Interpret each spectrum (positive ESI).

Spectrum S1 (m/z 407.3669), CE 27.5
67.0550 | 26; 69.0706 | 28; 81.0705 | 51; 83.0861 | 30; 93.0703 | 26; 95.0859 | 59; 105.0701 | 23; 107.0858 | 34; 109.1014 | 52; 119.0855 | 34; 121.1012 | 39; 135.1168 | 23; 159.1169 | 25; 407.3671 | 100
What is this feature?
Ion formula C30H47+; adduct and structure open. (p = 0.97).
Peak formulas, by exact mass: 407.3671 C30H47+ precursor | 159.1169 C12H15+ | 135.1168 C10H15+ | 121.1012 C9H13+ | 119.0855 C9H11+ | 109.1014 C8H13+ | 107.0858 C8H11+ | 105.0701 C8H9+ | 95.0859 C7H11+ | 93.0703 C7H9+ | 83.0861 C6H11+ | 81.0705 C6H9+ | 69.0706 C5H9+ | 67.0550 C5H7+

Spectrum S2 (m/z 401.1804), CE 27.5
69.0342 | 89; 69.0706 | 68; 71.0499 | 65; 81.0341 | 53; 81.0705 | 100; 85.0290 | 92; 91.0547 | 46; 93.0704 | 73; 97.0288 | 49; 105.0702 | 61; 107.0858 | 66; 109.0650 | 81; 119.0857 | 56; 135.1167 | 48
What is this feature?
Ion C19H29O9+, likely [M+H]+ of C19H28O9; structure open. (p = 0.94).
Peak formulas, by exact mass: 135.1167 C10H15+ | 119.0857 C9H11+ | 109.0650 C7H9O+ | 107.0858 C8H11+ | 105.0702 C8H9+ | 97.0288 C5H5O2+ | 93.0704 C7H9+ | 91.0547 C7H7+ | 85.0290 C4H5O2+ | 81.0705 C6H9+ | 81.0341 C5H5O+ | 71.0499 C4H7O+ | 69.0706 C5H9+ | 69.0342 C4H5O+

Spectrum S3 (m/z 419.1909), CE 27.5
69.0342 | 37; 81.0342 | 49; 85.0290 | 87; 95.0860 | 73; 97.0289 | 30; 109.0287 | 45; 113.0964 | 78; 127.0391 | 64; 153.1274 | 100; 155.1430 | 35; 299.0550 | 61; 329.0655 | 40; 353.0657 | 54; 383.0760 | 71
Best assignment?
Ion formula C19H31O10+; adduct and structure open. (p = 0.98).
Peak formulas, by exact mass: 155.1430 C10H19O+ | 153.1274 C10H17O+ | 127.0391 C6H7O3+ | 113.0964 C7H13O+ | 109.0287 C6H5O2+ | 97.0289 C5H5O2+ | 95.0860 C7H11+ | 85.0290 C4H5O2+ | 81.0342 C5H5O+ | 69.0342 C4H5O+

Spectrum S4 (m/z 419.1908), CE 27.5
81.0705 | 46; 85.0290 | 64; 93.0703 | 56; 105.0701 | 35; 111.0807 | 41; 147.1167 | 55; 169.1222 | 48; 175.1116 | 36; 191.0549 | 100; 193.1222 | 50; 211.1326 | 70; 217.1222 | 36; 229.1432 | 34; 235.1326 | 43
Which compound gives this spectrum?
Tentative composition C19H31O10+. (p = 0.57).
Peak formulas, by exact mass: 235.1326 C14H19O3+ (loss of C5H12O7) | 229.1432 C12H21O4+ (loss of C7H10O6) | 217.1222 C14H17O2+ | 211.1326 C12H19O3+ | 193.1222 C12H17O2+ | 191.0549 C7H11O6+ | 175.1116 C12H15O+ | 169.1222 C10H17O2+ | 147.1167 C11H15+ | 111.0807 C7H11O+ | 105.0701 C8H9+ | 93.0703 C7H9+ | 85.0290 C4H5O2+ | 81.0705 C6H9+

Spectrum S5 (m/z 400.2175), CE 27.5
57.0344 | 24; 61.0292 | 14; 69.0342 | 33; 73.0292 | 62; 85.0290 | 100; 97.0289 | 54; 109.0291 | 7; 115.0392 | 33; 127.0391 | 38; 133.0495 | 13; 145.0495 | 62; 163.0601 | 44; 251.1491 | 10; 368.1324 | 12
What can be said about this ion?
Ion C16H34NO10+, likely [M+NH4]+ of C16H30O10; structure open. Class: Fatty Acyls. (p = 0.99).
Candidates for C16H30O10 [M+NH4]+, with the chance of each: CC(C)CCOC1OC(COC2OCC(O)C(O)C2O)C(O)C(O)C1O: 0.10 | CCCCCOC1OC(COC2OCC(O)C(O)C2O)C(O)C(O)C1O (in silico): 0.08 | none of these: 0.82
Peak formulas, by exact mass: 251.1491 C11H23O6+ (loss of C5H11NO4) | 163.0601 C6H11O5+ | 145.0495 C6H9O4+ | 133.0495 C5H9O4+ | 127.0391 C6H7O3+ | 115.0392 C5H7O3+ | 109.0291 C6H5O2+ | 97.0289 C5H5O2+ | 85.0290 C4H5O2+ | 73.0292 C3H5O2+ | 69.0342 C4H5O+ | 61.0292 C2H5O2+ | 57.0344 C3H5O+

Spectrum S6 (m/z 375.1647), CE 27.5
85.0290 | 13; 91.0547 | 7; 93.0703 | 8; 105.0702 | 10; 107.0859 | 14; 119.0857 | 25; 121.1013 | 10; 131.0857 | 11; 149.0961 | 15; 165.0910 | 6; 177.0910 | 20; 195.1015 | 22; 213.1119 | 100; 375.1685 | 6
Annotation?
Ion C17H27O9+, likely [M+H]+ of C17H26O9; structure open. (p = 0.96).
Peak formulas, by exact mass: 375.1685 C17H27O9+ precursor | 213.1119 C11H17O4+ (loss of C6H10O5) | 195.1015 C11H15O3+ (loss of C6H12O6) | 177.0910 C11H13O2+ (loss of C6H14O7) | 165.0910 C10H13O2+ | 149.0961 C10H13O+ | 131.0857 C10H11+ | 121.1013 C9H13+ | 119.0857 C9H11+ | 107.0859 C8H11+ | 105.0702 C8H9+ | 93.0703 C7H9+ | 91.0547 C7H7+ | 85.0290 C4H5O2+

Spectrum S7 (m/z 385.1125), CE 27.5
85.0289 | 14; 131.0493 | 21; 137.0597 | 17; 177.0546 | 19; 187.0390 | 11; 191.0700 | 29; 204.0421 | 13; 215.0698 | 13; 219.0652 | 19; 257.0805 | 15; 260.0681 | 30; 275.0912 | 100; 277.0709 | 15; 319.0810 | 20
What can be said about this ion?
Tentative composition C17H21O10+. (p = 0.77).
Peak formulas, by exact mass: 319.0810 C16H15O7+ (loss of CH6O3) | 277.0709 C14H13O6+ (loss of C3H8O4) | 275.0912 C15H15O5+ (loss of C2H6O5) | 260.0681 C14H12O5+• | 257.0805 C15H13O4+ (loss of C2H8O6) | 219.0652 C12H11O4+ (loss of C5H10O6) | 215.0698 C13H11O3+ (loss of C4H10O7) | 204.0421 C11H8O4+• | 191.0700 C11H11O3+ (loss of C6H10O7) | 187.0390 C11H7O3+ (loss of C6H14O7) | 177.0546 C10H9O3+ | 137.0597 C8H9O2+ | 131.0493 C9H7O+ | 85.0289 C4H5O2+

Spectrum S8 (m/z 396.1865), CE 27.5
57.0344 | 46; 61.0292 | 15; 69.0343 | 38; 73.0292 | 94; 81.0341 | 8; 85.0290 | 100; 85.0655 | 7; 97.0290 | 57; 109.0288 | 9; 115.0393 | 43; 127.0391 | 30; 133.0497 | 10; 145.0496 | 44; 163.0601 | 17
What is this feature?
Ion C16H30NO10+, likely [M+NH4]+ of C16H26O10; structure open. (p = 0.99).
Peak formulas, by exact mass: 163.0601 C6H11O5+ | 145.0496 C6H9O4+ | 133.0497 C5H9O4+ | 127.0391 C6H7O3+ | 115.0393 C5H7O3+ | 109.0288 C6H5O2+ | 97.0290 C5H5O2+ | 85.0655 C5H9O+ | 85.0290 C4H5O2+ | 81.0341 C5H5O+ | 73.0292 C3H5O2+ | 69.0343 C4H5O+ | 61.0292 C2H5O2+ | 57.0344 C3H5O+

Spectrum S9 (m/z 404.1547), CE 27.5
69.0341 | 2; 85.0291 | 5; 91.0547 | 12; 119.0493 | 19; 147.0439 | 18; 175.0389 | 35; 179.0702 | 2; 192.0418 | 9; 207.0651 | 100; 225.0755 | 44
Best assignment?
Ion C17H26NO10+, likely [M+NH4]+ of C17H22O10; structure open. Class: Organooxygen compounds. (p = 0.98).
Candidates for C17H22O10 [M+NH4]+, with the chance of each: Sinapic acid O-glucoside, COc1cc(C=CC(=O)O)cc(OC)c1OC1OC(CO)C(O)C(O)C1O: 0.44 | Sinapoylhexoside, COc1cc(C=CC(=O)OC2OC(CO)C(O)C(O)C2O)cc(OC)c1O: 0.40 | none of these: 0.16
Peak formulas, by exact mass: 225.0755 C11H13O5+ (loss of C6H13NO5) | 207.0651 C11H11O4+ (loss of C6H15NO6) | 175.0389 C10H7O3+ | 147.0439 C9H7O2+ | 119.0493 C8H7O+ | 91.0547 C7H7+ | 85.0291 C4H5O2+

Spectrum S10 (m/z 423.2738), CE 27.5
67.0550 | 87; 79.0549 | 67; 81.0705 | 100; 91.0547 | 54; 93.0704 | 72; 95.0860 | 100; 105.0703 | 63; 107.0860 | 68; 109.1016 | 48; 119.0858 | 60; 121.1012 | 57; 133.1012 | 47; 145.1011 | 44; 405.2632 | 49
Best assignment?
Ion formula C24H39O6+; adduct and structure open. (p = 0.99).
Peak formulas, by exact mass: 405.2632 C24H37O5+ (loss of H2O) | 145.1011 C11H13+ | 133.1012 C10H13+ | 121.1012 C9H13+ | 119.0858 C9H11+ | 109.1016 C8H13+ | 107.0860 C8H11+ | 105.0703 C8H9+ | 95.0860 C7H11+ | 93.0704 C7H9+ | 91.0547 C7H7+ | 81.0705 C6H9+ | 79.0549 C6H7+ | 67.0550 C5H7+

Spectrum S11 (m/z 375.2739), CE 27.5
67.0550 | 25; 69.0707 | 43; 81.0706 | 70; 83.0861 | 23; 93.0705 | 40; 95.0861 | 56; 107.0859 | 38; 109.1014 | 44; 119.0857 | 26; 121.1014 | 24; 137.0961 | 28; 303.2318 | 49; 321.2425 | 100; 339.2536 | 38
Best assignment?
Ion C20H39O6+, likely [M+H]+ of C20H38O6; structure open. (p = 0.82).
Peak formulas, by exact mass: 339.2536 C20H35O4+ (loss of 2 H2O) | 321.2425 C20H33O3+ (loss of 3 H2O) | 303.2318 C20H31O2+ (loss of H8O4) | 137.0961 C9H13O+ | 121.1014 C9H13+ | 119.0857 C9H11+ | 109.1014 C8H13+ | 107.0859 C8H11+ | 95.0861 C7H11+ | 93.0705 C7H9+ | 83.0861 C6H11+ | 81.0706 C6H9+ | 69.0707 C5H9+ | 67.0550 C5H7+

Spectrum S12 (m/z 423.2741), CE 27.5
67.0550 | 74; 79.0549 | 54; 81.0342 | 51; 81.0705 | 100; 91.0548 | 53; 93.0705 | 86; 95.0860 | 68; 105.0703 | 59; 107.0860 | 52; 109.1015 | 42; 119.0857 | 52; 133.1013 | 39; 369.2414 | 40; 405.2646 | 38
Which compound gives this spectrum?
Ion formula C24H39O6+; adduct and structure open. (p = 0.99).
Peak formulas, by exact mass: 405.2646 C24H37O5+ (loss of H2O) | 133.1013 C10H13+ | 119.0857 C9H11+ | 109.1015 C8H13+ | 107.0860 C8H11+ | 105.0703 C8H9+ | 95.0860 C7H11+ | 93.0705 C7H9+ | 91.0548 C7H7+ | 81.0705 C6H9+ | 81.0342 C5H5O+ | 79.0549 C6H7+ | 67.0550 C5H7+

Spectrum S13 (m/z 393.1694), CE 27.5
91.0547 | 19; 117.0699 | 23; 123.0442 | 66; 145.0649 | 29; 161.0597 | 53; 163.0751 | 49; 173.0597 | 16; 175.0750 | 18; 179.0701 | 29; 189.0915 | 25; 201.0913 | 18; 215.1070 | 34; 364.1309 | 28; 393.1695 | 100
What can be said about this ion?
Tentative composition C24H25O5+. (p = 0.86).
Peak formulas, by exact mass: 393.1695 C24H25O5+ precursor | 364.1309 C22H20O5+• | 215.1070 C14H15O2+ (loss of C10H10O3) | 201.0913 C13H13O2+ (loss of C11H12O3) | 189.0915 C12H13O2+ | 179.0701 C10H11O3+ | 175.0750 C11H11O2+ | 173.0597 C11H9O2+ | 163.0751 C10H11O2+ | 161.0597 C10H9O2+ | 145.0649 C10H9O+ | 123.0442 C7H7O2+ | 117.0699 C9H9+ | 91.0547 C7H7+

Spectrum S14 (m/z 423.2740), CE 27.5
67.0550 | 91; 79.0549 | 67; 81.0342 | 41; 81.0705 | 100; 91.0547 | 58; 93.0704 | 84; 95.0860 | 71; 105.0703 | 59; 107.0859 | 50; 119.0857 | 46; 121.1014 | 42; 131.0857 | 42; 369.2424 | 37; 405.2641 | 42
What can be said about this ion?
Ion formula C24H39O6+; adduct and structure open. (p = 0.99).
Peak formulas, by exact mass: 405.2641 C24H37O5+ (loss of H2O) | 369.2424 C24H33O3+ (loss of 3 H2O) | 131.0857 C10H11+ | 121.1014 C9H13+ | 119.0857 C9H11+ | 107.0859 C8H11+ | 105.0703 C8H9+ | 95.0860 C7H11+ | 93.0704 C7H9+ | 91.0547 C7H7+ | 81.0705 C6H9+ | 81.0342 C5H5O+ | 79.0549 C6H7+ | 67.0550 C5H7+

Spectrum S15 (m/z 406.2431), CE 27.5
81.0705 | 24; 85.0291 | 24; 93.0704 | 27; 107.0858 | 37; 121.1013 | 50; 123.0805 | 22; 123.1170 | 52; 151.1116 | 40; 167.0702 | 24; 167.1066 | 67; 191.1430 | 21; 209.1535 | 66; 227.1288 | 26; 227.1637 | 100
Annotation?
Ion C19H36NO8+, likely [M+NH4]+ of C19H32O8; structure open. (p = 0.98).
Peak formulas, by exact mass: 227.1637 C13H23O3+ (loss of C6H13NO5) | 227.1288 C12H19O4+ (loss of C7H17NO4) | 209.1535 C13H21O2+ (loss of C6H15NO6) | 191.1430 C13H19O+ | 167.1066 C10H15O2+ | 167.0702 C9H11O3+ | 151.1116 C10H15O+ | 123.1170 C9H15+ | 123.0805 C8H11O+ | 121.1013 C9H13+ | 107.0858 C8H11+ | 93.0704 C7H9+ | 85.0291 C4H5O2+ | 81.0705 C6H9+

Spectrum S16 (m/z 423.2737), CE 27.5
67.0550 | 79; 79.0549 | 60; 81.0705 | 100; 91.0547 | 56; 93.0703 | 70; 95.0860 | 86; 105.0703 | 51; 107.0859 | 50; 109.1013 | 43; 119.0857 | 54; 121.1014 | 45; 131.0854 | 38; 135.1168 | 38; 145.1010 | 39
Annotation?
Ion formula C24H39O6+; adduct and structure open. (p = 0.99).
Peak formulas, by exact mass: 145.1010 C11H13+ | 135.1168 C10H15+ | 131.0854 C10H11+ | 121.1014 C9H13+ | 119.0857 C9H11+ | 109.1013 C8H13+ | 107.0859 C8H11+ | 105.0703 C8H9+ | 95.0860 C7H11+ | 93.0703 C7H9+ | 91.0547 C7H7+ | 81.0705 C6H9+ | 79.0549 C6H7+ | 67.0550 C5H7+

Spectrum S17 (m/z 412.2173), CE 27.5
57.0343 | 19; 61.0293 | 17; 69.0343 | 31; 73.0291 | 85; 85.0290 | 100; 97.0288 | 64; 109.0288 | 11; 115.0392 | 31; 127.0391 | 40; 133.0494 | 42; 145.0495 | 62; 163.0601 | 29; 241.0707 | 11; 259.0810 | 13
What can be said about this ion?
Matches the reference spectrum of 3-Hexenylvicianoside. Formula C17H30O10, ion [M+NH4]+, structure CCC=CCCOC1OC(COC2OCC(O)C(O)C2O)C(O)C(O)C1O. Isomers are not excluded. (Lipids and lipid-like molecules / Fatty Acyls).
Peak formulas, by exact mass: 163.0601 C6H11O5+ | 145.0495 C6H9O4+ | 133.0494 C5H9O4+ | 127.0391 C6H7O3+ | 115.0392 C5H7O3+ | 109.0288 C6H5O2+ | 97.0288 C5H5O2+ | 85.0290 C4H5O2+ | 73.0291 C3H5O2+ | 69.0343 C4H5O+ | 61.0293 C2H5O2+ | 57.0343 C3H5O+

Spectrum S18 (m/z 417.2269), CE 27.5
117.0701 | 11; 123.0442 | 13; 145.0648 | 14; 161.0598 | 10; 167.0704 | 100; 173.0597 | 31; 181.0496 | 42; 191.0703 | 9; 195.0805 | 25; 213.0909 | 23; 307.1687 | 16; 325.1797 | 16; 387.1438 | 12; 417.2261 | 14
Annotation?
Ion formula C24H33O6+; adduct and structure open. (p = 0.93).
Peak formulas, by exact mass: 417.2261 C24H33O6+ precursor | 325.1797 C21H25O3+ (loss of C3H8O3) | 307.1687 C21H23O2+ (loss of C3H10O4) | 213.0909 C14H13O2+ | 195.0805 C14H11O+ | 191.0703 C11H11O3+ | 181.0496 C9H9O4+ | 173.0597 C11H9O2+ | 167.0704 C9H11O3+ | 161.0598 C10H9O2+ | 145.0648 C10H9O+ | 123.0442 C7H7O2+ | 117.0701 C9H9+

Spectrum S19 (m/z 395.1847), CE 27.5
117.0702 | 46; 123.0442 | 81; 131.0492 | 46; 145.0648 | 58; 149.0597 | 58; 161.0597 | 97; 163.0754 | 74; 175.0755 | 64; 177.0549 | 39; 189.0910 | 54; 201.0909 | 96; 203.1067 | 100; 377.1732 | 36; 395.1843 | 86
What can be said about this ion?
Ion formula C24H27O5+; adduct and structure open. (p = 1.00).
Peak formulas, by exact mass: 395.1843 C24H27O5+ precursor | 203.1067 C13H15O2+ (loss of C11H12O3) | 201.0909 C13H13O2+ (loss of C11H14O3) | 189.0910 C12H13O2+ | 177.0549 C10H9O3+ | 175.0755 C11H11O2+ | 163.0754 C10H11O2+ | 161.0597 C10H9O2+ | 149.0597 C9H9O2+ | 145.0648 C10H9O+ | 131.0492 C9H7O+ | 123.0442 C7H7O2+ | 117.0702 C9H9+

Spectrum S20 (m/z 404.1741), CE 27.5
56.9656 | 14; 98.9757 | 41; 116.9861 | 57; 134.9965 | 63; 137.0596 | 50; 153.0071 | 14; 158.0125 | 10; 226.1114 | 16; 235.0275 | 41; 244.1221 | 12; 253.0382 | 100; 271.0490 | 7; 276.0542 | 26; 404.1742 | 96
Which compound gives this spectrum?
Unknown.

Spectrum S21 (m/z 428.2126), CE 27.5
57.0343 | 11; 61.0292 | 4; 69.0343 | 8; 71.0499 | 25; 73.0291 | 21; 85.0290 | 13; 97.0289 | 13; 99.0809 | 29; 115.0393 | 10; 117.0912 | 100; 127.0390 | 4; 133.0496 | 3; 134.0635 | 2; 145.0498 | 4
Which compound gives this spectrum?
Ion C17H34NO11+, likely [M+NH4]+ of C17H30O11; structure open. (p = 0.97).
Peak formulas, by exact mass: 127.0390 C6H7O3+ | 117.0912 C6H13O2+ | 115.0393 C5H7O3+ | 99.0809 C6H11O+ | 97.0289 C5H5O2+ | 85.0290 C4H5O2+ | 73.0291 C3H5O2+ | 71.0499 C4H7O+ | 69.0343 C4H5O+ | 57.0343 C3H5O+

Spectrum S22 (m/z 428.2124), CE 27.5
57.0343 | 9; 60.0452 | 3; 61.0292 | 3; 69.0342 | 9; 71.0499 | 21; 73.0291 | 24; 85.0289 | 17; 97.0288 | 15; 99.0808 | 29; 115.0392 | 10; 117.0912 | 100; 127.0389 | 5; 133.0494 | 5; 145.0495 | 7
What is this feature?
Ion C17H34NO11+, likely [M+NH4]+ of C17H30O11; structure open. (p = 0.97).
Peak formulas, by exact mass: 145.0495 C6H9O4+ | 133.0494 C5H9O4+ | 127.0389 C6H7O3+ | 117.0912 C6H13O2+ | 115.0392 C5H7O3+ | 99.0808 C6H11O+ | 97.0288 C5H5O2+ | 85.0289 C4H5O2+ | 73.0291 C3H5O2+ | 71.0499 C4H7O+ | 69.0342 C4H5O+ | 57.0343 C3H5O+

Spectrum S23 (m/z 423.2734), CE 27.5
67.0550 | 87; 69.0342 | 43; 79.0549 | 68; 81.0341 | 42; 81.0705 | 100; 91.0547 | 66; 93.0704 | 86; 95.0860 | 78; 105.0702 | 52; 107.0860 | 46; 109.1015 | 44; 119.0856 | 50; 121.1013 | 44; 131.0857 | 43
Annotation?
Ion formula C24H39O6+; adduct and structure open. (p = 0.99).
Peak formulas, by exact mass: 131.0857 C10H11+ | 121.1013 C9H13+ | 119.0856 C9H11+ | 109.1015 C8H13+ | 107.0860 C8H11+ | 105.0702 C8H9+ | 95.0860 C7H11+ | 93.0704 C7H9+ | 91.0547 C7H7+ | 81.0705 C6H9+ | 81.0341 C5H5O+ | 79.0549 C6H7+ | 69.0342 C4H5O+ | 67.0550 C5H7+

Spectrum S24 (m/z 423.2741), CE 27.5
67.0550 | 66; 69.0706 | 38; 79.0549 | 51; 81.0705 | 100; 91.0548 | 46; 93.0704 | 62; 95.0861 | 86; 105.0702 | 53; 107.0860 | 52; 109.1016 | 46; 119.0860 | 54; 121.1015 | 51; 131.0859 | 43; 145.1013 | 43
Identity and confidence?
Ion formula C24H39O6+; adduct and structure open. (p = 0.99).
Peak formulas, by exact mass: 145.1013 C11H13+ | 131.0859 C10H11+ | 121.1015 C9H13+ | 119.0860 C9H11+ | 109.1016 C8H13+ | 107.0860 C8H11+ | 105.0702 C8H9+ | 95.0861 C7H11+ | 93.0704 C7H9+ | 91.0548 C7H7+ | 81.0705 C6H9+ | 79.0549 C6H7+ | 69.0706 C5H9+ | 67.0550 C5H7+

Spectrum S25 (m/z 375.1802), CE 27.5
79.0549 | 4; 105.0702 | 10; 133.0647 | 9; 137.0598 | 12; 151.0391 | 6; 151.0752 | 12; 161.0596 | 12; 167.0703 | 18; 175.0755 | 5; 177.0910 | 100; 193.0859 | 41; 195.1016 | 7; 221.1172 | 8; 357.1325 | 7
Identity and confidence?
Ion formula C21H27O6+; adduct and structure open. (p = 0.97).
Peak formulas, by exact mass: 221.1172 C13H17O3+ (loss of C8H10O3) | 195.1016 C11H15O3+ (loss of C10H12O3) | 193.0859 C11H13O3+ (loss of C10H14O3) | 177.0910 C11H13O2+ (loss of C10H14O4) | 175.0755 C11H11O2+ | 167.0703 C9H11O3+ | 161.0596 C10H9O2+ | 151.0752 C9H11O2+ | 151.0391 C8H7O3+ | 137.0598 C8H9O2+ | 133.0647 C9H9O+ | 105.0702 C8H9+ | 79.0549 C6H7+

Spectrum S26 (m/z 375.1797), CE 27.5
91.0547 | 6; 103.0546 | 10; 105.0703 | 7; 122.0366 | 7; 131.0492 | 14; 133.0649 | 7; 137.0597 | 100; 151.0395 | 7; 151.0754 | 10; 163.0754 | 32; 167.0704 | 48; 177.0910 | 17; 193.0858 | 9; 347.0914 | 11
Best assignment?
Ion formula C21H27O6+; adduct and structure open. (p = 1.00).
Candidates, with the chance of each: COc1cc(CC(CO)C(CO)Cc2cc(OC)c(O)c(OC)c2)ccc1O as [M+H-H2O]+: 0.18 | COc1cc(CC2COCC2Cc2cc(OC)c(O)c(OC)c2)ccc1O as [M+H]+ (in silico): 0.04 | none of these: 0.78
Peak formulas, by exact mass: 193.0858 C11H13O3+ (loss of C10H14O3) | 177.0910 C11H13O2+ (loss of C10H14O4) | 167.0704 C9H11O3+ | 163.0754 C10H11O2+ | 151.0754 C9H11O2+ | 151.0395 C8H7O3+ | 137.0597 C8H9O2+ | 133.0649 C9H9O+ | 131.0492 C9H7O+ | 105.0703 C8H9+ | 103.0546 C8H7+ | 91.0547 C7H7+

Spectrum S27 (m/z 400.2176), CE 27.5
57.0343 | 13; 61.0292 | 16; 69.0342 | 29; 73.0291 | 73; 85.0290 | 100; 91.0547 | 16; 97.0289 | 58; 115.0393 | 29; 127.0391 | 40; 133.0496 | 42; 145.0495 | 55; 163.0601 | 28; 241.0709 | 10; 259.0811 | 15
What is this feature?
Ion C16H34NO10+, likely [M+NH4]+ of C16H30O10; structure open. Class: Fatty Acyls. (p = 0.99).
Candidates for C16H30O10 [M+NH4]+, with the chance of each: CC(C)CCOC1OC(COC2OCC(O)C(O)C2O)C(O)C(O)C1O: 0.10 | CCCCCOC1OC(COC2OCC(O)C(O)C2O)C(O)C(O)C1O (in silico): 0.08 | none of these: 0.82
Peak formulas, by exact mass: 163.0601 C6H11O5+ | 145.0495 C6H9O4+ | 133.0496 C5H9O4+ | 127.0391 C6H7O3+ | 115.0393 C5H7O3+ | 97.0289 C5H5O2+ | 91.0547 C7H7+ | 85.0290 C4H5O2+ | 73.0291 C3H5O2+ | 69.0342 C4H5O+ | 61.0292 C2H5O2+ | 57.0343 C3H5O+

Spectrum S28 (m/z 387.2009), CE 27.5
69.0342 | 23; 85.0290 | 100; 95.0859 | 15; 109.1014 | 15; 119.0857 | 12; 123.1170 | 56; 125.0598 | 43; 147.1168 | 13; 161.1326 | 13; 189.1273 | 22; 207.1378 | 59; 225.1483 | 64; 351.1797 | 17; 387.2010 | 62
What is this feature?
Ion C19H31O8+, likely [M+H]+ of C19H30O8; structure open. (p = 0.81).
Candidates for C19H30O8 [M+H]+, with the chance of each: CC(=O)C=C(O)C1=C(C)CC(OC2OC(CO)C(O)C(O)C2O)CC1(C)C: 0.16 | CC(=O)C=CC12OC1(C)CC(OC1OC(CO)C(O)C(O)C1O)CC2(C)C: 0.04 | none of these: 0.80
Peak formulas, by exact mass: 387.2010 C19H31O8+ precursor | 351.1797 C19H27O6+ (loss of 2 H2O) | 225.1483 C13H21O3+ (loss of C6H10O5) | 207.1378 C13H19O2+ (loss of C6H12O6) | 189.1273 C13H17O+ (loss of C6H14O7) | 161.1326 C12H17+ | 147.1168 C11H15+ | 125.0598 C7H9O2+ | 123.1170 C9H15+ | 119.0857 C9H11+ | 109.1014 C8H13+ | 95.0859 C7H11+ | 85.0290 C4H5O2+ | 69.0342 C4H5O+

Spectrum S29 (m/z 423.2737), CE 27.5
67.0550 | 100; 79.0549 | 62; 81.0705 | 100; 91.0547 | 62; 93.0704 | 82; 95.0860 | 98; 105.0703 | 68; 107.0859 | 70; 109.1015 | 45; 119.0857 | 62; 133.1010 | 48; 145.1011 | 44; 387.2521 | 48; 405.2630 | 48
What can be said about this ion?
Ion formula C24H39O6+; adduct and structure open. (p = 0.99).
Peak formulas, by exact mass: 405.2630 C24H37O5+ (loss of H2O) | 387.2521 C24H35O4+ (loss of 2 H2O) | 145.1011 C11H13+ | 133.1010 C10H13+ | 119.0857 C9H11+ | 109.1015 C8H13+ | 107.0859 C8H11+ | 105.0703 C8H9+ | 95.0860 C7H11+ | 93.0704 C7H9+ | 91.0547 C7H7+ | 81.0705 C6H9+ | 79.0549 C6H7+ | 67.0550 C5H7+

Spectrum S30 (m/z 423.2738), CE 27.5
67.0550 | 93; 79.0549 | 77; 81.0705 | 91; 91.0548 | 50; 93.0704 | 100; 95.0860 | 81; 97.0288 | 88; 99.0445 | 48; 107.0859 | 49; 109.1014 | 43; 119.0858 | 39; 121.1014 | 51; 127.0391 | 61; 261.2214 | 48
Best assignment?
Ion formula C24H39O6+; adduct and structure open. (p = 0.98).
Peak formulas, by exact mass: 261.2214 C18H29O+ (loss of C6H10O5) | 127.0391 C6H7O3+ | 121.1014 C9H13+ | 119.0858 C9H11+ | 109.1014 C8H13+ | 107.0859 C8H11+ | 99.0445 C5H7O2+ | 97.0288 C5H5O2+ | 95.0860 C7H11+ | 93.0704 C7H9+ | 91.0548 C7H7+ | 81.0705 C6H9+ | 79.0549 C6H7+ | 67.0550 C5H7+

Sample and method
Source given for the study: Lespedeza thunbergii subsp. Formosa
Mass spectrometer: Q Exactive
Title: Reference metabolome of Lespedeza thunbergii subsp. Formosa, several tissues, redundant spectra removed
